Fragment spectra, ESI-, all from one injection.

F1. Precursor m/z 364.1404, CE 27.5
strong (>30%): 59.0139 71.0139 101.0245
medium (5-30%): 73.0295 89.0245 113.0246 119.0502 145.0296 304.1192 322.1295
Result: Ion formula C18H22NO7-; adduct and structure open. Class: Indoles and derivatives.
Peak assignments: 59.0139: C2H3O2-; 71.0139: C3H3O2-; 73.0295: C3H5O2-; 89.0245: C3H5O3-; 101.0245: C4H5O3-; 113.0246: C5H5O3-; 119.0502: C8H7O-; 145.0296: C9H5O2-; 304.1192: C16H18NO5- (C2H4O2 lost)

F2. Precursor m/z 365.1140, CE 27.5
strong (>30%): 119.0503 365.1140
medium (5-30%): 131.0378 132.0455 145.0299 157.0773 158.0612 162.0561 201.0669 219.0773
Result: Ion formula C20H17N2O5-; adduct and structure open.
Peak assignments: 119.0503: C8H7O-; 132.0455: C8H6NO-; 145.0299: C9H5O2-; 157.0773: C10H9N2-; 158.0612: C10H8NO-; 162.0561: C9H8NO2-; 201.0669: C11H9N2O2-; 219.0773: C11H11N2O3-; 365.1140: C20H17N2O5- precursor

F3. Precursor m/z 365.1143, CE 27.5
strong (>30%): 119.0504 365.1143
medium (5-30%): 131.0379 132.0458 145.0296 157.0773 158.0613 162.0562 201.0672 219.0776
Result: Ion formula C20H17N2O5-; adduct and structure open.
Peak assignments: 119.0504: C8H7O-; 132.0458: C8H6NO-; 145.0296: C9H5O2-; 157.0773: C10H9N2-; 158.0613: C10H8NO-; 162.0562: C9H8NO2-; 201.0672: C11H9N2O2-; 219.0776: C11H11N2O3-; 365.1143: C20H17N2O5- precursor

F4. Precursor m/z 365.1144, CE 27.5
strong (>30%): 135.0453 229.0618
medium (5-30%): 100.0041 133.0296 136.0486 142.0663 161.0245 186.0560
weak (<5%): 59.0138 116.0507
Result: C20H18N2O5, seen as [M-H]-. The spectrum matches N-Caffeoyltryptophan, O=C(C=Cc1ccc(O)c(O)c1)NC(Cc1c[nH]c2ccccc12)C(=O)O (MSI level 2). Belongs to Carboxylic acids and derivatives.
Peak assignments: 100.0041: C3H2NO3-; 116.0507: C8H6N- (piece *c1c[nH]c2ccccc12); 133.0296: C8H5O2- (piece *C=Cc1ccc(O)c(O)c1); 135.0453: C8H7O2- (piece *C=Cc1ccc(O)c(O)c1); 142.0663: C10H8N-; 161.0245: C9H5O3- (piece *C(=O)C=Cc1ccc(O)c(O)c1); 186.0560: C11H8NO2- (piece *C(Cc1c[nH]c2ccccc12)C(=O)O); 229.0618: C12H9N2O3- (piece *C(=O)NC(Cc1c[nH]c2ccccc12)C(=O)O)

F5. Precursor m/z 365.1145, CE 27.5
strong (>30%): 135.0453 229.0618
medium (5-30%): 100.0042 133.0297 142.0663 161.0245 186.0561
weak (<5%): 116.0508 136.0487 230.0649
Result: [M-H]- of N-Caffeoyltryptophan (C20H18N2O5); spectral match. O=C(C=Cc1ccc(O)c(O)c1)NC(Cc1c[nH]c2ccccc12)C(=O)O.
Peak assignments: 100.0042: C3H2NO3-; 116.0508: C8H6N- (piece *c1c[nH]c2ccccc12); 133.0297: C8H5O2- (piece *C=Cc1ccc(O)c(O)c1); 135.0453: C8H7O2- (piece *C=Cc1ccc(O)c(O)c1); 142.0663: C10H8N-; 161.0245: C9H5O3- (piece *C(=O)C=Cc1ccc(O)c(O)c1); 186.0561: C11H8NO2- (piece *C(Cc1c[nH]c2ccccc12)C(=O)O); 229.0618: C12H9N2O3- (piece *C(=O)NC(Cc1c[nH]c2ccccc12)C(=O)O)

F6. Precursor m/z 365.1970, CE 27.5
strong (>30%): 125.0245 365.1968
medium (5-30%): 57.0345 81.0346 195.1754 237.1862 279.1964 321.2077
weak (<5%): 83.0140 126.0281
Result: C20H29O6-; most likely C20H30O6 as [M-H]-. No structure assigned.
Peak assignments: 57.0345: C3H5O-; 81.0346: C5H5O-; 83.0140: C4H3O2-; 125.0245: C6H5O3-; 195.1754: C13H23O-; 237.1862: C15H25O2-; 321.2077: C19H29O4- (CO2 lost); 365.1968: C20H29O6- precursor
Structure candidates for C20H30O6 [M-H]-, most likely first: 20% O=C(O)CCCCCCCCCCCCC(=O)Cc1cc(O)cc(=O)o1 (in silico); 80% other

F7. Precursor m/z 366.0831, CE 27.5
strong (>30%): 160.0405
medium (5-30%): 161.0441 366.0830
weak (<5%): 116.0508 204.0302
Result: C16H16NO9-; most likely C16H17NO9 as [M-H]-. No structure assigned.
Peak assignments: 160.0405: C9H6NO2-; 204.0302: C10H6NO4-; 366.0830: C16H16NO9- precursor
Structure candidates for C16H17NO9 [M-H]-, most likely first: 35% Xanthurenate-8-O-glucoside, O=C(O)c1cc(O)c2cccc(OC3OC(CO)C(O)C(O)C3O)c2n1; 16% Zeanoside B, O=C(O)c1cc(=O)[nH]c2c(OC3OC(CO)C(O)C(O)C3O)cccc12; 3% O=C(O)c1cc(OC2OC(CO)C(O)C(O)C2O)nc2c(O)cccc12 (in silico); 46% other

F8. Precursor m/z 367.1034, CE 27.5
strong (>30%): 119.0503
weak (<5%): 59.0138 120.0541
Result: C17H19O9-; most likely C17H20O9 as [M-H]-. No structure assigned. Class: Organooxygen compounds.
Peak assignments: 59.0138: C2H3O2-; 119.0503: C8H7O-

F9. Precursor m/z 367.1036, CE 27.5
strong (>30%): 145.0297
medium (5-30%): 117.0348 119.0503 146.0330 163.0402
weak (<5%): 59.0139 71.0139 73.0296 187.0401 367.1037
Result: C17H19O9-; most likely C17H20O9 as [M-H]-. No structure assigned.
Peak assignments: 59.0139: C2H3O2-; 117.0348: C8H5O-; 119.0503: C8H7O-; 145.0297: C9H5O2-; 163.0402: C9H7O3-; 367.1037: C17H19O9- precursor

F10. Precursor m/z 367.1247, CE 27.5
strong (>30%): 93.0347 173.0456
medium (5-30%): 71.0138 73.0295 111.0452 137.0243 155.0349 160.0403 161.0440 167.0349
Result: Ion formula C14H23O11-; adduct and structure open.
Peak assignments: 71.0138: C3H3O2-; 73.0295: C3H5O2-; 93.0347: C6H5O-; 111.0452: C6H7O2-; 137.0243: C7H5O3-; 155.0349: C7H7O4-; 167.0349: C8H7O4-; 173.0456: C7H9O5-
Structure candidates for C14H24O11 [M-H]-, most likely first: 16% COC1OC2COC(C1O)C2OC1OC(CO)C(OOO)C(C)C1O; 10% COC1OC(CO)C(OC2OC(C(=O)O)C(C)C(O)C2O)C(O)C1O; 9% COC1C(O)C(OC2C3COC2C(O)C(C)O3)OC(CO)C1OOO; 4% C=CC1(CO)OC(OC2C(CO)OC(O)C(O)C2O)C(O)C(O)C1O; 61% other

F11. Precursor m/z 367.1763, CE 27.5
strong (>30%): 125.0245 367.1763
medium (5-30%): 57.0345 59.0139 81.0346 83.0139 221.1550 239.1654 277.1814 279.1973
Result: C19H27O7-; most likely C19H28O7 as [M-H]-. No structure assigned.
Peak assignments: 57.0345: C3H5O-; 59.0139: C2H3O2-; 81.0346: C5H5O-; 83.0139: C4H3O2-; 125.0245: C6H5O3-; 221.1550: C14H21O2-; 239.1654: C14H23O3-; 277.1814: C17H25O3- (C2H2O4 lost); 279.1973: C17H27O3- (C2O4 lost); 367.1763: C19H27O7- precursor

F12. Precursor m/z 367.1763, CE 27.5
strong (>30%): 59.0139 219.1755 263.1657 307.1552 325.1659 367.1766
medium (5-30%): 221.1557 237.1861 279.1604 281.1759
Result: Ion formula C19H27O7-; adduct and structure open.
Peak assignments: 59.0139: C2H3O2-; 219.1755: C15H23O-; 221.1557: C14H21O2-; 237.1861: C15H25O2-; 263.1657: C16H23O3-; 279.1604: C16H23O4- (C3H4O3 lost); 281.1759: C16H25O4- (C3H2O3 lost); 307.1552: C17H23O5- (C2H4O2 lost); 325.1659: C17H25O6- (C2H2O lost); 367.1766: C19H27O7- precursor

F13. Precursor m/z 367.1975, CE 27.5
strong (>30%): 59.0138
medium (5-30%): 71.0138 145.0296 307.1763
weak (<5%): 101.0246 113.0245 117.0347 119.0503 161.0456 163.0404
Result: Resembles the [M+HCOO]- spectrum of 2-(hydroxymethyl)-6-(3-hydroxy-6-methylheptoxy)oxane-3,4,5-triol (CC(C)CCC(O)CCOC1OC(CO)C(O)C(O)C1O, m/z 353.1817); the precursor differs by +CH2. Likely C15H30O7, observed as [M+HCOO]-. Probably one more CH2 (methylated form or homolog); the site is not known. The formula is firmer than the structure.
Peak assignments: 59.0138: C2H3O2-; 71.0138: C3H3O2-; 101.0246: C4H5O3-; 113.0245: C5H5O3-; 161.0456: C6H9O5-; 307.1763: C14H27O7- (C2H4O2 lost)

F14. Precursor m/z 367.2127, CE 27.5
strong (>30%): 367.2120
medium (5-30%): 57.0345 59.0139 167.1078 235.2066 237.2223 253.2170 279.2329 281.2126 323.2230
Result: Ion formula C20H31O6-; adduct and structure open.
Peak assignments: 57.0345: C3H5O-; 59.0139: C2H3O2-; 167.1078: C10H15O2-; 235.2066: C16H27O-; 237.2223: C16H29O-; 279.2329: C18H31O2- (C2O4 lost); 281.2126: C17H29O3- (C3H2O3 lost); 323.2230: C19H31O4- (CO2 lost); 367.2120: C20H31O6- precursor

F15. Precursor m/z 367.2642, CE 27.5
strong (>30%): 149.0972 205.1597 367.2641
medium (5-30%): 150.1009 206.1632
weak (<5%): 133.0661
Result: C25H35O2-; most likely C25H36O2 as [M-H]-. No structure assigned. Class: Benzene and substituted derivatives.
Peak assignments: 149.0972: C10H13O-; 205.1597: C14H21O-; 367.2641: C25H35O2- precursor
Structure candidates for C25H36O2 [M-H]-, most likely first: 18% CC(C)(C)CC(C)(C)c1ccc(O)c(Cc2cc(C(C)(C)C)ccc2O)c1 (in silico); 4% CC(C)(C)c1cc(Cc2cccc(C(C)(C)C)c2O)c(O)c(C(C)(C)C)c1; 3% CC(C)(C)c1ccc(O)c(Cc2cc(C(C)(C)C)cc(C(C)(C)C)c2O)c1 (in silico); 75% other

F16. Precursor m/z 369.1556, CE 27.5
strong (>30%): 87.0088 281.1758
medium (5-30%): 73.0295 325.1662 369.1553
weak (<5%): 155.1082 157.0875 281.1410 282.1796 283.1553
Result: C18H25O8-; most likely C18H26O8 as [M-H]-. No structure assigned.
Peak assignments: 73.0295: C3H5O2-; 87.0088: C3H3O3-; 155.1082: C9H15O2-; 281.1758: C16H25O4- (C2O4 lost); 325.1662: C17H25O6- (CO2 lost); 369.1553: C18H25O8- precursor
Structure candidates for C18H26O8 [M-H]-, most likely first: 27% C=CCCCCCCCCC1CC2(OC(=O)C(O)C2(O)C(=O)O)C(=O)O1; 6% CC1(C(=O)O)CC(CCC2CC(C)(C(=O)O)C2(C)C(=O)O)C1(C)C(=O)O; 4% CC(C1CC(C)(C(=O)O)C1(C)C(=O)O)C1CC(C)(C(=O)O)C1(C)C(=O)O; 3% CC1C=CC(C)C(CC(C)(C(=O)O)C(=O)O)C1CC(C)(C(=O)O)C(=O)O; 60% other

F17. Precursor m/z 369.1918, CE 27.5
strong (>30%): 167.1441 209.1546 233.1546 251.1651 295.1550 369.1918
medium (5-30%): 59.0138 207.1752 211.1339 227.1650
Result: Ion formula C19H29O7-; adduct and structure open.
Peak assignments: 59.0138: C2H3O2-; 167.1441: C11H19O-; 207.1752: C14H23O-; 209.1546: C13H21O2-; 211.1339: C12H19O3-; 233.1546: C15H21O2-; 251.1651: C15H23O3-; 369.1918: C19H29O7- precursor

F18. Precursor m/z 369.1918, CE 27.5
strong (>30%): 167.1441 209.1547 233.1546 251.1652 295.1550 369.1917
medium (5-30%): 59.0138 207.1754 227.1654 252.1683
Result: Ion formula C19H29O7-; adduct and structure open.
Peak assignments: 59.0138: C2H3O2-; 167.1441: C11H19O-; 207.1754: C14H23O-; 209.1547: C13H21O2-; 227.1654: C13H23O3-; 233.1546: C15H21O2-; 251.1652: C15H23O3-; 369.1917: C19H29O7- precursor

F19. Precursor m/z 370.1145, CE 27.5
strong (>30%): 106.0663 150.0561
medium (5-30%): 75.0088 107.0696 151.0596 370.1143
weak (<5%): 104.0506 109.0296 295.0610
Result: Ion formula probably C16H20NO9-.
Peak assignments: 75.0088: C2H3O3-; 104.0506: C7H6N-; 106.0663: C7H8N-; 109.0296: C6H5O2-; 150.0561: C8H8NO2-; 370.1143: C16H20NO9- precursor

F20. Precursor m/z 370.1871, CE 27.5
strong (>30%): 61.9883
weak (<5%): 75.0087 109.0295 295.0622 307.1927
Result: Ion formula C18H28NO7-; adduct and structure open.

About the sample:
Source given for the study: Nephrolepis auriculata
MS platform: Q Exactive
Study: Reference metabolome of Nephrolepis auriculata, several tissues, redundant spectra removed
